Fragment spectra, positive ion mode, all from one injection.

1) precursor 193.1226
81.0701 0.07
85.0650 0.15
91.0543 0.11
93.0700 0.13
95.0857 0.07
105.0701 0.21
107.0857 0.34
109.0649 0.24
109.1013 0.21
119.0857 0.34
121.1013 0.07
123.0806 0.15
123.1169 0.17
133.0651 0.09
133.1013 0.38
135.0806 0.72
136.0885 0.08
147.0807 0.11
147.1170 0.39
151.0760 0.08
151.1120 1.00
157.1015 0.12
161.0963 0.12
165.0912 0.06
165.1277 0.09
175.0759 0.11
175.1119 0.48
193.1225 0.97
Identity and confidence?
Ion formula C12H17O2+; adduct and structure open. Estimated probability 1.00. Observed at 6.3 min.
Peaks:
  81.0701 = C6H9+
  85.0650 = C5H9O+
  91.0543 = C7H7+
  93.0700 = C7H9+
  95.0857 = C7H11+ loss of C5H6O2
  105.0701 = C8H9+ loss of C4H8O2
  107.0857 = C8H11+ loss of C4H6O2
  109.0649 = C7H9O+ loss of C5H8O
  109.1013 = C8H13+ loss of C4H4O2
  119.0857 = C9H11+ loss of C3H6O2
  123.1169 = C9H15+ loss of C3H2O2
  133.0651 = C9H9O+ loss of C3H8O
  133.1013 = C10H13+ loss of C2H4O2
  135.0806 = C9H11O+ loss of C3H6O
  147.0807 = C10H11O+ loss of C2H6O
  147.1170 = C11H15+ loss of CH2O2
  151.0760 = C9H11O2+ loss of C3H6
  151.1120 = C10H15O+ loss of C2H2O
  157.1015 = C12H13+ loss of 2 H2O
  161.0963 = C11H13O+ loss of CH4O
  165.0912 = C10H13O2+ loss of C2H4
  165.1277 = C11H17O+ loss of CO
  175.1119 = C12H15O+ loss of H2O
  193.1225 = C12H17O2+ (precursor)

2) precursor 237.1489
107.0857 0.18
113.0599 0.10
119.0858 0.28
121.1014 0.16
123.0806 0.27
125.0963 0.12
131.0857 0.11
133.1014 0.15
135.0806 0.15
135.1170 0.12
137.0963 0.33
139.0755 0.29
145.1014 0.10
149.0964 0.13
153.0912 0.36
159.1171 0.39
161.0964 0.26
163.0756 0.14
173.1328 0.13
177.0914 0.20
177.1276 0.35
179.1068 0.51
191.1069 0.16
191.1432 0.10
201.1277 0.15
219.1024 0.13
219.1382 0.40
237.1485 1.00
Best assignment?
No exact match. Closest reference: Eremofortin B, C=C(C)C1CC2(C)C(=CC1=O)C1OC1C(O)C2C ([M+H]+ 249.1485), shifted by -12.0000 (-C). So [M+H]+ of C14H20O3. The scaffold is a hypothesis. Observed at 6.3 min.
Peaks:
  107.0857 = C8H11+
  119.0858 = C9H11+
  125.0963 = C8H13O+
  131.0857 = C10H11+
  133.1014 = C10H13+
  135.0806 = C9H11O+
  135.1170 = C10H15+
  137.0963 = C9H13O+
  139.0755 = C8H11O2+ loss of C6H10O
  145.1014 = C11H13+ loss of C3H8O3
  149.0964 = C10H13O+ loss of C4H8O2
  159.1171 = C12H15+ loss of C2H6O3
  161.0964 = C11H13O+ loss of C3H8O2
  163.0756 = C10H11O2+ loss of C4H10O
  173.1328 = C13H17+ loss of CH2O2 + H2O
  177.0914 = C11H13O2+ loss of C3H8O
  177.1276 = C12H17O+ loss of C2H4O2
  179.1068 = C11H15O2+ loss of C3H6O
  191.1069 = C12H15O2+ loss of C2H6O
  191.1432 = C13H19O+ loss of CH2O2
  201.1277 = C14H17O+ loss of 2 H2O
  219.1382 = C14H19O2+ loss of H2O
  237.1485 = C14H21O3+ (precursor)

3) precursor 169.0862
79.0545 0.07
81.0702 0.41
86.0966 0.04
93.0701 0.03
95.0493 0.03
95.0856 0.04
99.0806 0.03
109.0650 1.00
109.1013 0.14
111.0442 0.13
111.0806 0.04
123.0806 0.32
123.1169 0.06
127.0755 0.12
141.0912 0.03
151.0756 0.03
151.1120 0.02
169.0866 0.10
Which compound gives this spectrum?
Level 3: related to the [M+H-H2O]+ ion of Vanylglycol, COc1cc(C(O)CO)ccc1O, with +H2 (+2.0157 Da). That gives C9H13O3+. The formula is firmer than the structure. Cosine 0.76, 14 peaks. Observed at 6.3 min.
Peaks:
  79.0545 = C6H7+ loss of C3H6O3
  81.0702 = C6H9+ loss of C3H4O3
  93.0701 = C7H9+ loss of C2H4O3
  95.0493 = C6H7O+ loss of C3H6O2
  95.0856 = C7H11+ loss of C2H2O3
  99.0806 = C6H11O+ loss of C3H2O2
  109.0650 = C7H9O+ loss of C2H4O2
  111.0442 = C6H7O2+ loss of C3H6O
  111.0806 = C7H11O+ loss of C2H2O2
  127.0755 = C7H11O2+ loss of C2H2O
  141.0912 = C8H13O2+ loss of CO
  151.0756 = C9H11O2+ loss of H2O
  169.0866 = C9H13O3+ (precursor)

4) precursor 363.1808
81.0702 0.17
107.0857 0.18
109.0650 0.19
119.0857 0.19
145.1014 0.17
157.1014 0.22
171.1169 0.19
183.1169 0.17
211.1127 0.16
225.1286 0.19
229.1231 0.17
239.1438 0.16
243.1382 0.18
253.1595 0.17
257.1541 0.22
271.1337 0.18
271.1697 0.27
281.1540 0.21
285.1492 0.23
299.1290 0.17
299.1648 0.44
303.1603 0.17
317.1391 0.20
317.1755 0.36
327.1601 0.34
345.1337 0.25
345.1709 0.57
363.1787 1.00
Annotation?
Likely formula C20H26O6 ([M+H]+, ion C20H27O6+). Estimated probability 0.92. Observed at 6.3 min.
Peaks:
  81.0702 = C6H9+
  107.0857 = C8H11+
  109.0650 = C7H9O+
  119.0857 = C9H11+
  145.1014 = C11H13+
  157.1014 = C12H13+
  171.1169 = C13H15+
  183.1169 = C14H15+
  211.1127 = C15H15O+
  225.1286 = C16H17O+
  229.1231 = C15H17O2+
  239.1438 = C17H19O+
  243.1382 = C16H19O2+
  253.1595 = C18H21O+
  257.1541 = C17H21O2+
  271.1337 = C17H19O3+ loss of C3H8O3
  271.1697 = C18H23O2+ loss of C2H4O4
  281.1540 = C19H21O2+ loss of CH6O4
  285.1492 = C18H21O3+ loss of C2H6O3
  299.1290 = C18H19O4+ loss of C2H8O2
  299.1648 = C19H23O3+ loss of CH2O2 + H2O
  303.1603 = C18H23O4+ loss of C2H4O2
  317.1391 = C18H21O5+ loss of C2H6O
  317.1755 = C19H25O4+ loss of CH2O2
  327.1601 = C20H23O4+ loss of 2 H2O
  345.1709 = C20H25O5+ loss of H2O
  363.1787 = C20H27O6+ (precursor)

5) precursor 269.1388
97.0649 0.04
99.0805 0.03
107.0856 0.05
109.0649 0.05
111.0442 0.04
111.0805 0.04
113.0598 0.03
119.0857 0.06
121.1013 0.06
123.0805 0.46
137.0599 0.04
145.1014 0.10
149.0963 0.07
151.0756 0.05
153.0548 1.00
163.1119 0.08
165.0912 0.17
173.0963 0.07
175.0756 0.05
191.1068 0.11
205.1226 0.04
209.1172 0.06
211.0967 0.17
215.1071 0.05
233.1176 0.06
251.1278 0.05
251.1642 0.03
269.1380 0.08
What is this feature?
Ion formula C14H21O5+; adduct and structure open. Estimated probability 0.99. Observed at 6.3 min.
Peaks:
  107.0856 = C8H11+
  109.0649 = C7H9O+
  111.0442 = C6H7O2+
  111.0805 = C7H11O+
  119.0857 = C9H11+
  137.0599 = C8H9O2+
  145.1014 = C11H13+
  149.0963 = C10H13O+
  151.0756 = C9H11O2+
  153.0548 = C8H9O3+
  163.1119 = C11H15O+
  165.0912 = C10H13O2+
  173.0963 = C12H13O+ loss of C2H8O4
  175.0756 = C11H11O2+ loss of C3H10O3
  191.1068 = C12H15O2+ loss of C2H6O3
  205.1226 = C13H17O2+ loss of CH2O2 + H2O
  209.1172 = C12H17O3+ loss of C2H4O2
  211.0967 = C11H15O4+ loss of C3H6O
  215.1071 = C14H15O2+ loss of 3 H2O
  233.1176 = C14H17O3+ loss of 2 H2O
  251.1278 = C14H19O4+ loss of H2O
  269.1380 = C14H21O5+ (precursor)

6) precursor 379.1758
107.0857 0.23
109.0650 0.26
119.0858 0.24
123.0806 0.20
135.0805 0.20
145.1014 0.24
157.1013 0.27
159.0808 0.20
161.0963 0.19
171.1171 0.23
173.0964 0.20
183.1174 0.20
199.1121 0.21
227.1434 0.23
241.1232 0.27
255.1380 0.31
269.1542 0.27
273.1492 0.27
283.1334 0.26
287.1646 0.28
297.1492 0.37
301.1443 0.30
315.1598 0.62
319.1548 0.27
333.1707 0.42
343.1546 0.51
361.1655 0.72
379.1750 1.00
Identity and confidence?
Likely formula C20H26O7 ([M+H]+, ion C20H27O7+). Estimated probability 0.92. Observed at 6.3 min.
Peaks:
  107.0857 = C8H11+
  109.0650 = C7H9O+
  119.0858 = C9H11+
  135.0805 = C9H11O+
  145.1014 = C11H13+
  157.1013 = C12H13+
  159.0808 = C11H11O+
  161.0963 = C11H13O+
  171.1171 = C13H15+
  173.0964 = C12H13O+
  183.1174 = C14H15+
  199.1121 = C14H15O+
  227.1434 = C16H19O+
  241.1232 = C16H17O2+
  255.1380 = C17H19O2+
  269.1542 = C18H21O2+
  273.1492 = C17H21O3+
  283.1334 = C18H19O3+ loss of C2H8O4
  287.1646 = C18H23O3+ loss of C2H4O4
  297.1492 = C19H21O3+ loss of CH6O4
  301.1443 = C18H21O4+ loss of C2H6O3
  315.1598 = C19H23O4+ loss of CH2O2 + H2O
  319.1548 = C18H23O5+ loss of C2H4O2
  333.1707 = C19H25O5+ loss of CH2O2
  343.1546 = C20H23O5+ loss of 2 H2O
  361.1655 = C20H25O6+ loss of H2O
  379.1750 = C20H27O7+ (precursor)

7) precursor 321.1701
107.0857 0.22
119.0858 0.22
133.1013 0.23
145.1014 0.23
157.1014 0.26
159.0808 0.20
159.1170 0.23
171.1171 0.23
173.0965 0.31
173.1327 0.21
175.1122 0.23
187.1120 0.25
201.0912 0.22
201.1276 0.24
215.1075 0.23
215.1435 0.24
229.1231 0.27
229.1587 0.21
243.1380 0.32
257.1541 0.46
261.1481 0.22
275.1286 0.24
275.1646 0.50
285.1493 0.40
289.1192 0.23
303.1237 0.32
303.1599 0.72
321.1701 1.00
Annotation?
Likely formula C18H24O5 ([M+H]+, ion C18H25O5+). Estimated probability 0.89. Observed at 6.3 min.
Peaks:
  107.0857 = C8H11+
  119.0858 = C9H11+
  133.1013 = C10H13+
  145.1014 = C11H13+
  157.1014 = C12H13+
  159.0808 = C11H11O+
  159.1170 = C12H15+
  171.1171 = C13H15+
  173.0965 = C12H13O+
  173.1327 = C13H17+
  175.1122 = C12H15O+
  187.1120 = C13H15O+
  201.0912 = C13H13O2+
  201.1276 = C14H17O+
  215.1075 = C14H15O2+
  215.1435 = C15H19O+
  229.1231 = C15H17O2+ loss of C3H8O3
  229.1587 = C16H21O+ loss of C2H4O4
  243.1380 = C16H19O2+ loss of C2H6O3
  257.1541 = C17H21O2+ loss of CH2O2 + H2O
  261.1481 = C16H21O3+ loss of C2H4O2
  275.1286 = C16H19O4+ loss of C2H6O
  275.1646 = C17H23O3+ loss of CH2O2
  285.1493 = C18H21O3+ loss of 2 H2O
  303.1599 = C18H23O4+ loss of H2O
  321.1701 = C18H25O5+ (precursor)

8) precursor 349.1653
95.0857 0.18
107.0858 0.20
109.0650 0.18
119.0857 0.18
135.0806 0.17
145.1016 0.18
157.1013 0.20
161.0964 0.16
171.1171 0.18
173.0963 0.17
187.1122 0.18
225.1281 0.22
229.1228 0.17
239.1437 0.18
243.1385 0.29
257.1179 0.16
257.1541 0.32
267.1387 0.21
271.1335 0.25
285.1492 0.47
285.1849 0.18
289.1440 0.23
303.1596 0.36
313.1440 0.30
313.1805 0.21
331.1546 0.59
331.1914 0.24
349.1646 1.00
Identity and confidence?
Ion formula C19H25O6+; adduct and structure open. Estimated probability 1.00. Observed at 6.3 min.
Peaks:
  95.0857 = C7H11+
  107.0858 = C8H11+
  109.0650 = C7H9O+
  119.0857 = C9H11+
  135.0806 = C9H11O+
  145.1016 = C11H13+
  157.1013 = C12H13+
  161.0964 = C11H13O+
  171.1171 = C13H15+
  173.0963 = C12H13O+
  187.1122 = C13H15O+
  225.1281 = C16H17O+
  229.1228 = C15H17O2+
  239.1437 = C17H19O+
  243.1385 = C16H19O2+
  257.1179 = C16H17O3+ loss of C3H8O3
  257.1541 = C17H21O2+ loss of C2H4O4
  267.1387 = C18H19O2+ loss of CH6O4
  271.1335 = C17H19O3+ loss of C2H6O3
  285.1492 = C18H21O3+ loss of CH2O2 + H2O
  289.1440 = C17H21O4+ loss of C2H4O2
  303.1596 = C18H23O4+ loss of CH2O2
  313.1440 = C19H21O4+ loss of 2 H2O
  331.1546 = C19H23O5+ loss of H2O
  349.1646 = C19H25O6+ (precursor)

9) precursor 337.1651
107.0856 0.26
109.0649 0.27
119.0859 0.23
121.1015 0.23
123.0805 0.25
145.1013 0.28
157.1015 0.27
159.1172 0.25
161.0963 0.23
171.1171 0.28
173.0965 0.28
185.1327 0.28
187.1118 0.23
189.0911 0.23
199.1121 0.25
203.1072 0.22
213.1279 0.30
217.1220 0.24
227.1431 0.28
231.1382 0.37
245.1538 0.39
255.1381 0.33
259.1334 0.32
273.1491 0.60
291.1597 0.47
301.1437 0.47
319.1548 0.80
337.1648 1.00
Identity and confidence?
Likely formula C18H24O6 ([M+H]+, ion C18H25O6+). Estimated probability 0.93. Observed at 6.3 min.
Peaks:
  107.0856 = C8H11+
  109.0649 = C7H9O+
  119.0859 = C9H11+
  145.1013 = C11H13+
  157.1015 = C12H13+
  159.1172 = C12H15+
  161.0963 = C11H13O+
  171.1171 = C13H15+
  173.0965 = C12H13O+
  185.1327 = C14H17+
  187.1118 = C13H15O+
  189.0911 = C12H13O2+
  199.1121 = C14H15O+
  203.1072 = C13H15O2+
  213.1279 = C15H17O+
  217.1220 = C14H17O2+
  227.1431 = C16H19O+
  231.1382 = C15H19O2+
  245.1538 = C16H21O2+ loss of C2H4O4
  255.1381 = C17H19O2+ loss of CH6O4
  259.1334 = C16H19O3+ loss of C2H6O3
  273.1491 = C17H21O3+ loss of CH2O2 + H2O
  291.1597 = C17H23O4+ loss of CH2O2
  301.1437 = C18H21O4+ loss of 2 H2O
  319.1548 = C18H23O5+ loss of H2O
  337.1648 = C18H25O6+ (precursor)

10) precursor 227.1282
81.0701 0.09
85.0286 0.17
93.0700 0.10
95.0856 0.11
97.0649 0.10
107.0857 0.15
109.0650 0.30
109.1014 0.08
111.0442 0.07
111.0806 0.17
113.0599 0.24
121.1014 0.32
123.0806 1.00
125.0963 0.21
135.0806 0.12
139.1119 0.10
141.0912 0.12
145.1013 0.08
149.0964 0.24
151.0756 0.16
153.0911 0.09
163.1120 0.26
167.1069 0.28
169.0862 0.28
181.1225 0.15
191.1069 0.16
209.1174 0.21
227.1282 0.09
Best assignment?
Ion formula C12H19O4+; adduct and structure open. Estimated probability 1.00. Observed at 6.3 min.
Peaks:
  81.0701 = C6H9+
  85.0286 = C4H5O2+
  93.0700 = C7H9+
  95.0856 = C7H11+
  97.0649 = C6H9O+
  107.0857 = C8H11+
  109.0650 = C7H9O+
  109.1014 = C8H13+
  111.0442 = C6H7O2+
  111.0806 = C7H11O+
  113.0599 = C6H9O2+
  125.0963 = C8H13O+
  135.0806 = C9H11O+ loss of C3H8O3
  139.1119 = C9H15O+ loss of C3H4O3
  141.0912 = C8H13O2+ loss of C4H6O2
  145.1013 = C11H13+ loss of CH6O4
  149.0964 = C10H13O+ loss of C2H6O3
  151.0756 = C9H11O2+ loss of C3H8O2
  153.0911 = C9H13O2+ loss of C3H6O2
  163.1120 = C11H15O+ loss of CH2O2 + H2O
  167.1069 = C10H15O2+ loss of C2H4O2
  169.0862 = C9H13O3+ loss of C3H6O
  181.1225 = C11H17O2+ loss of CH2O2
  191.1069 = C12H15O2+ loss of 2 H2O
  209.1174 = C12H17O3+ loss of H2O
  227.1282 = C12H19O4+ (precursor)

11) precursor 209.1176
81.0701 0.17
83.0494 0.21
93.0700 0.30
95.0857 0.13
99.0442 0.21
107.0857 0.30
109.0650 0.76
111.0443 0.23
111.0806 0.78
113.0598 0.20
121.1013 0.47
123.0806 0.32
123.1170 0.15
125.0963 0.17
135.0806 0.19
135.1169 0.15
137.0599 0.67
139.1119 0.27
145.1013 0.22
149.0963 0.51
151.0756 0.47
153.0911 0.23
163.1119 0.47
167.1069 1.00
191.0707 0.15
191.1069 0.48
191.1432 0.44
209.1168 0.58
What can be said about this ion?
Ion formula C12H17O3+; adduct and structure open. Estimated probability 1.00. Observed at 6.3 min.
Peaks:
  81.0701 = C6H9+
  83.0494 = C5H7O+
  93.0700 = C7H9+
  95.0857 = C7H11+
  99.0442 = C5H7O2+
  107.0857 = C8H11+
  109.0650 = C7H9O+
  111.0443 = C6H7O2+ loss of C6H10O
  111.0806 = C7H11O+ loss of C5H6O2
  113.0598 = C6H9O2+ loss of C6H8O
  123.1170 = C9H15+ loss of C3H2O3
  125.0963 = C8H13O+ loss of C4H4O2
  135.0806 = C9H11O+ loss of C3H6O2
  135.1169 = C10H15+ loss of C2H2O3
  137.0599 = C8H9O2+ loss of C4H8O
  139.1119 = C9H15O+ loss of C3H2O2
  145.1013 = C11H13+ loss of CH2O2 + H2O
  149.0963 = C10H13O+ loss of C2H4O2
  151.0756 = C9H11O2+ loss of C3H6O
  153.0911 = C9H13O2+ loss of C3H4O
  163.1119 = C11H15O+ loss of CH2O2
  167.1069 = C10H15O2+ loss of C2H2O
  191.1069 = C12H15O2+ loss of H2O
  209.1168 = C12H17O3+ (precursor)

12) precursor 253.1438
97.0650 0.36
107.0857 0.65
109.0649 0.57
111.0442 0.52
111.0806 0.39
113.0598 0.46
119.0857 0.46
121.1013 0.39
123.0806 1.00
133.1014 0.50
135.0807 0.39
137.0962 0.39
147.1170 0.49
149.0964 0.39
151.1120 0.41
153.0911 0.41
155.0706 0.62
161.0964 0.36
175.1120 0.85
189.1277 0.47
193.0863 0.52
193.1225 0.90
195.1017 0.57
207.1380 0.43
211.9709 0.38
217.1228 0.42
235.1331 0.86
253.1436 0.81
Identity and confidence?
Ion formula C14H21O4+; adduct and structure open. Estimated probability 0.99. Observed at 6.3 min.
Peaks:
  97.0650 = C6H9O+
  107.0857 = C8H11+
  109.0649 = C7H9O+
  111.0442 = C6H7O2+
  111.0806 = C7H11O+
  113.0598 = C6H9O2+
  119.0857 = C9H11+
  133.1014 = C10H13+
  135.0807 = C9H11O+
  137.0962 = C9H13O+
  147.1170 = C11H15+
  149.0964 = C10H13O+
  151.1120 = C10H15O+
  153.0911 = C9H13O2+
  155.0706 = C8H11O3+ loss of C6H10O
  161.0964 = C11H13O+ loss of C3H8O3
  175.1120 = C12H15O+ loss of C2H6O3
  189.1277 = C13H17O+ loss of CH2O2 + H2O
  193.0863 = C11H13O3+ loss of C3H8O
  193.1225 = C12H17O2+ loss of C2H4O2
  195.1017 = C11H15O3+ loss of C3H6O
  207.1380 = C13H19O2+ loss of CH2O2
  217.1228 = C14H17O2+ loss of 2 H2O
  235.1331 = C14H19O3+ loss of H2O
  253.1436 = C14H21O4+ (precursor)

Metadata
Source given for the study: environmental samples
Mass spectrometer: Q Exactive
Study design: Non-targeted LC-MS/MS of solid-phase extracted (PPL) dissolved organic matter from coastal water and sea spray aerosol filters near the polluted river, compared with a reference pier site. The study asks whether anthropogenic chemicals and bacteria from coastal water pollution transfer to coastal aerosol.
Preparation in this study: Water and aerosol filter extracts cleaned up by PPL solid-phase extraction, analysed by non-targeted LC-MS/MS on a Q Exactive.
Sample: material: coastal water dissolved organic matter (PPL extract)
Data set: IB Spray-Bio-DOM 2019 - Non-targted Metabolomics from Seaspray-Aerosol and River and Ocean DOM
